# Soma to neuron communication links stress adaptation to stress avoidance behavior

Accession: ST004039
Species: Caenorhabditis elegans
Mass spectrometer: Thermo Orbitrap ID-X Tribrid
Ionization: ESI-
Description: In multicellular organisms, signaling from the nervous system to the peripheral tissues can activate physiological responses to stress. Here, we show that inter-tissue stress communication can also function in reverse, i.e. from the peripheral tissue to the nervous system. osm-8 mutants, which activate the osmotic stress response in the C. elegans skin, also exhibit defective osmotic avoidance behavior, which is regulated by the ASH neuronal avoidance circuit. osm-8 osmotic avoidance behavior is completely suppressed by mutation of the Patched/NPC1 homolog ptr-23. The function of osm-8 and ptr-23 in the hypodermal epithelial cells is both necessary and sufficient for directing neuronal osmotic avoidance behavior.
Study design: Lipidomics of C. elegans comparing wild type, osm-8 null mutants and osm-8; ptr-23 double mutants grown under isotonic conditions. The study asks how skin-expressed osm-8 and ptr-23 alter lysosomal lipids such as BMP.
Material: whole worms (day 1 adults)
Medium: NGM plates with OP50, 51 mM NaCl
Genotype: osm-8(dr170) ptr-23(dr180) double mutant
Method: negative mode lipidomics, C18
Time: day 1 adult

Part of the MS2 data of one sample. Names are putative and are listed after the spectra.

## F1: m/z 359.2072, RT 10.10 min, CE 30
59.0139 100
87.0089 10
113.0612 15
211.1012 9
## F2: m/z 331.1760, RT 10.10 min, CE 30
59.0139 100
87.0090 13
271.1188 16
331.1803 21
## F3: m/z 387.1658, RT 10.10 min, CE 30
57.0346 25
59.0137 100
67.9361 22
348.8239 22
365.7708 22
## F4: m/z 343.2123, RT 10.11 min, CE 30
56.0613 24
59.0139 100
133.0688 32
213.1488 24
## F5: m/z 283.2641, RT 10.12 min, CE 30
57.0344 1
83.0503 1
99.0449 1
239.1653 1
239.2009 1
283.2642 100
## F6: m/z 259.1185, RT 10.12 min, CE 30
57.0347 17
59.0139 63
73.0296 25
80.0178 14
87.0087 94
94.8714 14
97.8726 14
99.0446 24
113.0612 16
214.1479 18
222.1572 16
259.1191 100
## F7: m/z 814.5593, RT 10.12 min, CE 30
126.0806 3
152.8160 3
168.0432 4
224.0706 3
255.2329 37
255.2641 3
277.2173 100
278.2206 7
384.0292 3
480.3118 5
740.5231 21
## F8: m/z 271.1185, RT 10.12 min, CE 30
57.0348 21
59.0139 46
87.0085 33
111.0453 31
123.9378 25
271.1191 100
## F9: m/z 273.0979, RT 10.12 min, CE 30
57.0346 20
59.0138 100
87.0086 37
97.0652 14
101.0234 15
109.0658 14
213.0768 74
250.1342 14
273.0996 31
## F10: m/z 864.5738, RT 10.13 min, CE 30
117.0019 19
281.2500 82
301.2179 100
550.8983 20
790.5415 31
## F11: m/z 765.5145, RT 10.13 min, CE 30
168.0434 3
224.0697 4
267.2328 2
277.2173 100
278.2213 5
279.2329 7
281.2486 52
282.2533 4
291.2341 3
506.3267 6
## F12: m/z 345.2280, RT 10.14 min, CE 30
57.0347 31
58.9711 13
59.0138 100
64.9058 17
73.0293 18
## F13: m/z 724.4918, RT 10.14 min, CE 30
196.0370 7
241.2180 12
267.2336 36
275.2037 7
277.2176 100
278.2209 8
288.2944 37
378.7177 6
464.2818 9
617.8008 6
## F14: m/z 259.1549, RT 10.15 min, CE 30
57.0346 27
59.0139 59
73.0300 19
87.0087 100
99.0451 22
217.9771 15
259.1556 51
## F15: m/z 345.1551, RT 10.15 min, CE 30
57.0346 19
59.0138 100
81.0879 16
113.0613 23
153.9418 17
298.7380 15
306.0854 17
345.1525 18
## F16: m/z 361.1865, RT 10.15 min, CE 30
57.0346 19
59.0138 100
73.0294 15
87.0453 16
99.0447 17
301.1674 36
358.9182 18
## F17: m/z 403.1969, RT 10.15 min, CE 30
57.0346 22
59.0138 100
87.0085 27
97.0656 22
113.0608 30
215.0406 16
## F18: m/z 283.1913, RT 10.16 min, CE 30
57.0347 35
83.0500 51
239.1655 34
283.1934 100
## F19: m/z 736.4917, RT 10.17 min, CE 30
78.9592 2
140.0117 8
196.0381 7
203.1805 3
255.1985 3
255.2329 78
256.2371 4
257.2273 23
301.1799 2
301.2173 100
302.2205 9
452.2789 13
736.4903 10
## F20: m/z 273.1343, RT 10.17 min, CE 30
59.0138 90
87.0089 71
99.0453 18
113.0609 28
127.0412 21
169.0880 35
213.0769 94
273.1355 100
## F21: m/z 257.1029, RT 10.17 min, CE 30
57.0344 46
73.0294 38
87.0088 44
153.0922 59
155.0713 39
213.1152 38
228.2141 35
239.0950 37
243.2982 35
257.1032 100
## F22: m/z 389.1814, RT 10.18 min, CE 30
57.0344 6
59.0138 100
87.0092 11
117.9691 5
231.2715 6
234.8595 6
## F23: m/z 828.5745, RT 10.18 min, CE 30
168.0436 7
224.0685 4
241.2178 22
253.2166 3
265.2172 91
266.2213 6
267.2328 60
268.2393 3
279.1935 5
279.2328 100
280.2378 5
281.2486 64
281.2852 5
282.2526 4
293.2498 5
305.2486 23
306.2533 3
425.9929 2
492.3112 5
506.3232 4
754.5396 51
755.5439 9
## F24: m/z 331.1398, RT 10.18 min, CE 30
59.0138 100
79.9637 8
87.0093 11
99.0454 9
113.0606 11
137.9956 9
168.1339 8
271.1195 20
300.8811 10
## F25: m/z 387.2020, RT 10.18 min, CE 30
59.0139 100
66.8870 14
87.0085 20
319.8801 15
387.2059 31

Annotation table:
F1 (359.2072): Ion formula C18H31O7-; adduct and structure open.
Assigned peaks: 113.0612 = C6H9O2- | 87.0089 = C3H3O3- | 59.0139 = C2H3O2-
F2 (331.1760): Ion formula C16H27O7-; adduct and structure open.
Assigned peaks: 271.1188 = C13H19O6- | 87.0090 = C3H3O3- | 59.0139 = C2H3O2-
F3 (387.1658): Ion formula C18H27O9-; adduct and structure open.
Assigned peaks: 59.0137 = C2H3O2- | 57.0346 = C3H5O-
F4 (343.2123): Ion formula C18H31O6-; adduct and structure open.
Assigned peaks: 213.1488 = C12H21O3- | 59.0139 = C2H3O2-
F5 (283.2641): Ion formula C18H35O2-; adduct and structure open.
Assigned peaks: 283.2642 = precursor | 239.2009 = C15H27O2- | 99.0449 = C5H7O2- | 83.0503 = C5H7O- | 57.0344 = C3H5O-
F6 (259.1185): Ion formula C12H19O6-; adduct and structure open.
Assigned peaks: 259.1191 = precursor | 113.0612 = C6H9O2- | 99.0446 = C5H7O2- | 87.0087 = C3H3O3- | 73.0296 = C3H5O2- | 59.0139 = C2H3O2- | 57.0347 = C3H5O-
F7 (814.5593): phosphatidylcholine; PC 16:0_18:3; C42H78NO8P; [M+CH3COO]-.
Assigned peaks: 740.5231 = C41H75NO8P- | 277.2173 = C18H29O2- | 255.2329 = C16H31O2-
F8 (271.1185): Ion formula C13H19O6-; adduct and structure open.
Assigned peaks: 271.1191 = precursor | 111.0453 = C6H7O2- | 87.0085 = C3H3O3- | 59.0139 = C2H3O2- | 57.0348 = C3H5O-
F9 (273.0979): Ion formula C12H17O7-; adduct and structure open.
Assigned peaks: 273.0996 = precursor | 213.0768 = C10H13O5- | 109.0658 = C7H9O- | 101.0234 = C4H5O3- | 97.0652 = C6H9O- | 87.0086 = C3H3O3- | 59.0138 = C2H3O2- | 57.0346 = C3H5O-
F10 (864.5738): [M+CH3COO]- of PC 18:1_20:5, C46H80NO8P (rule-based lipid annotation).
Assigned peaks: 790.5415 = C45H77NO8P- | 301.2179 = C20H29O2-
F11 (765.5145): Unknown.
F12 (345.2280): Ion formula C18H33O6-; adduct and structure open.
Assigned peaks: 73.0293 = C3H5O2- | 59.0138 = C2H3O2- | 57.0347 = C3H5O-
F13 (724.4918): Fragments are those of a phosphatidylethanolamine. Mass fits PE 17:1_18:3, C40H72NO8P, as [M-H]-. Chain lengths come from the fragments; sn-positions and double-bond positions are open.
Assigned peaks: 277.2176 = C18H29O2- | 267.2336 = C17H31O2- | 241.2180 = C15H29O2-
F14 (259.1549): Ion formula C13H23O5-; adduct and structure open.
Assigned peaks: 259.1556 = precursor | 99.0451 = C5H7O2- | 87.0087 = C3H3O3- | 73.0300 = C3H5O2- | 59.0139 = C2H3O2- | 57.0346 = C3H5O-
F15 (345.1551): Ion formula C16H25O8-; adduct and structure open.
Assigned peaks: 345.1525 = precursor | 113.0613 = C6H9O2- | 59.0138 = C2H3O2- | 57.0346 = C3H5O-
F16 (361.1865): Ion formula C17H29O8-; adduct and structure open.
Assigned peaks: 99.0447 = C5H7O2- | 87.0453 = C4H7O2- | 73.0294 = C3H5O2- | 59.0138 = C2H3O2- | 57.0346 = C3H5O-
F17 (403.1969): Ion formula C19H31O9-; adduct and structure open.
Assigned peaks: 215.0406 = C5H11O9- | 113.0608 = C6H9O2- | 97.0656 = C6H9O- | 87.0085 = C3H3O3- | 59.0138 = C2H3O2- | 57.0346 = C3H5O-
F18 (283.1913): Ion formula C16H27O4-; adduct and structure open.
Assigned peaks: 283.1934 = precursor | 239.1655 = C14H23O3- | 83.0500 = C5H7O- | 57.0347 = C3H5O-
F19 (736.4917): phosphatidylethanolamine; PE 16:0_20:5; C41H72NO8P; [M-H]-.
Assigned peaks: 736.4903 = precursor | 452.2789 = C21H43NO7P- | 301.2173 = C20H29O2- | 257.2273 = C19H29- | 255.2329 = C16H31O2- | 196.0381 = C5H11NO5P- | 140.0117 = C2H7NO4P-
F20 (273.1343): Ion formula C13H21O6-; adduct and structure open.
Assigned peaks: 273.1355 = precursor | 213.0769 = C10H13O5- | 169.0880 = C9H13O3- | 113.0609 = C6H9O2- | 99.0453 = C5H7O2- | 87.0089 = C3H3O3- | 59.0138 = C2H3O2-
F21 (257.1029): Ion formula C12H17O6-; adduct and structure open.
Assigned peaks: 257.1032 = precursor | 155.0713 = C8H11O3- | 153.0922 = C9H13O2- | 87.0088 = C3H3O3- | 73.0294 = C3H5O2- | 57.0344 = C3H5O-
F22 (389.1814): Ion formula C18H29O9-; adduct and structure open.
Assigned peaks: 87.0092 = C3H3O3- | 59.0138 = C2H3O2- | 57.0344 = C3H5O-
F23 (828.5745): Fragments are those of a phosphatidylcholine. Mass fits PC 35:3, C43H80NO8P, as [M+CH3COO]-. Sum composition; the individual chains are not resolved.
Assigned peaks: 754.5396 = C42H77NO8P- | 305.2486 = C20H33O2- | 281.2852 = C19H37O- | 281.2486 = C18H33O2- | 279.2328 = C18H31O2- | 267.2328 = C17H31O2- | 265.2172 = C17H29O2- | 241.2178 = C15H29O2- | 168.0436 = C4H11NO4P-
F24 (331.1398): Ion formula C15H23O8-; adduct and structure open.
Assigned peaks: 271.1195 = C13H19O6- | 113.0606 = C6H9O2- | 99.0454 = C5H7O2- | 87.0093 = C3H3O3- | 59.0138 = C2H3O2-
F25 (387.2020): Ion formula C19H31O8-; adduct and structure open.
Assigned peaks: 387.2059 = precursor | 87.0085 = C3H3O3- | 59.0139 = C2H3O2-
